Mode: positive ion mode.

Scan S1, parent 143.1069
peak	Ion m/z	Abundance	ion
1	143.107	18	C8H15O2+ precursor
2	125.096	42	C8H13O+ (loss of H2O)
3	107.086	61	C8H11+ (loss of 2 H2O)
4	97.101	25	C7H13+ (loss of CH2O2)
5	85.065	53	C5H9O+ (loss of C3H6O)
6	84.960	6
7	83.086	13	C6H11+ (loss of C2H4O2)
8	83.049	9	C5H7O+ (loss of C3H8O)
9	81.070	6	C6H9+ (loss of C2H6O2)
10	73.065	15	C4H9O+ (loss of C4H6O)
11	71.049	100	C4H7O+ (loss of C4H8O)
12	69.034	9	C4H5O+ (loss of C4H10O)
13	57.070	12	C4H9+ (loss of C4H6O2)
14	55.055	15	C4H7+ (loss of C4H8O2)
ID: Ion formula C8H15O2+; adduct and structure open. Estimated probability 1.00. Elutes at 58 s.

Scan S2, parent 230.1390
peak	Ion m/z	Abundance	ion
1	230.139	100	C11H20NO4+ precursor
2	212.165	6
3	185.137	10
4	184.134	82	C10H18NO2+ (loss of CH2O2)
5	166.123	17	C10H16NO+ (loss of CH2O2 + H2O)
6	117.074	4
7	116.071	32	C5H10NO2+
8	86.097	26	C5H12N+
9	72.081	7	C4H10N+
10	70.065	5	C4H8N+
ID: Ion formula C11H20NO4+; adduct and structure open. Likely class: Carboxylic acids and derivatives. Estimated probability 1.00. Elutes at 62 s.

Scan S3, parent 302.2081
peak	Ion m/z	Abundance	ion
1	284.092	11
2	283.129	6
3	256.097	7
4	243.126	12
5	227.176	9	C12H23N2O2+ (loss of C2H5NO2)
6	211.108	7
7	199.181	38	C11H23N2O+
8	189.124	11	C8H17N2O3+
9	185.165	6	C10H21N2O+
10	160.133	8	C8H18NO2+
11	159.113	16	C7H15N2O2+
12	116.071	39	C5H10NO2+
13	86.097	100	C5H12N+
14	72.081	10	C4H10N+
ID: Ion C14H28N3O4+, likely [M+H]+ of C14H27N3O4; structure open. Estimated probability 0.96. Elutes at 62 s.

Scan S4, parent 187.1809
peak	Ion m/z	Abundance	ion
1	187.181	60	C10H23N2O+ precursor
2	171.157	5
3	170.154	42	C10H20NO+ (loss of NH3)
4	146.060	4
5	114.092	5	C6H12NO+ (loss of C4H11N)
6	103.123	9	C5H15N2+ (loss of C5H8O)
7	87.100	6
8	86.097	100	C5H12N+
9	85.065	8	C5H9O+
10	57.070	7	C4H9+
ID: Ion C10H23N2O+, likely [M+H]+ of C10H22N2O; structure open. Estimated probability 0.99. Elutes at 63 s.
Structure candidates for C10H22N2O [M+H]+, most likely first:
  C5:0 Cadaverine, CCCCC(=O)NCCCCCN (in silico) (0.06)
  N-(5-aminopentyl)-3-methylbutanamide, CC(C)CC(=O)NCCCCCN (in silico) (0.05)
  other (0.89)

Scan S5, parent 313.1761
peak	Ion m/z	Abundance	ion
1	313.176	100	C15H25N2O5+ precursor
2	268.166	21
3	213.123	8	C10H17N2O3+
4	209.129	10	C11H17N2O2+
5	199.145	19	C10H19N2O2+
6	171.149	38	C9H19N2O+
7	170.117	6	C9H16NO2+
8	169.133	8	C9H17N2O+
9	149.060	16	C9H9O2+
10	118.086	15	C5H12NO2+
11	116.071	83	C5H10NO2+
12	101.060	12	C5H9O2+
13	72.081	47	C4H10N+
14	70.065	27	C4H8N+
ID: Ion formula probably C15H25N2O5+. Estimated probability 0.51. Elutes at 64 s.

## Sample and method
Sample origin: Homo sapiens
Acquired on: Q Exactive
Study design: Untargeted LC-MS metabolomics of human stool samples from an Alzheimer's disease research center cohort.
Material: stool
Study: U19 Stanford ADRC Samples
Tags: metabolomics, stool samples
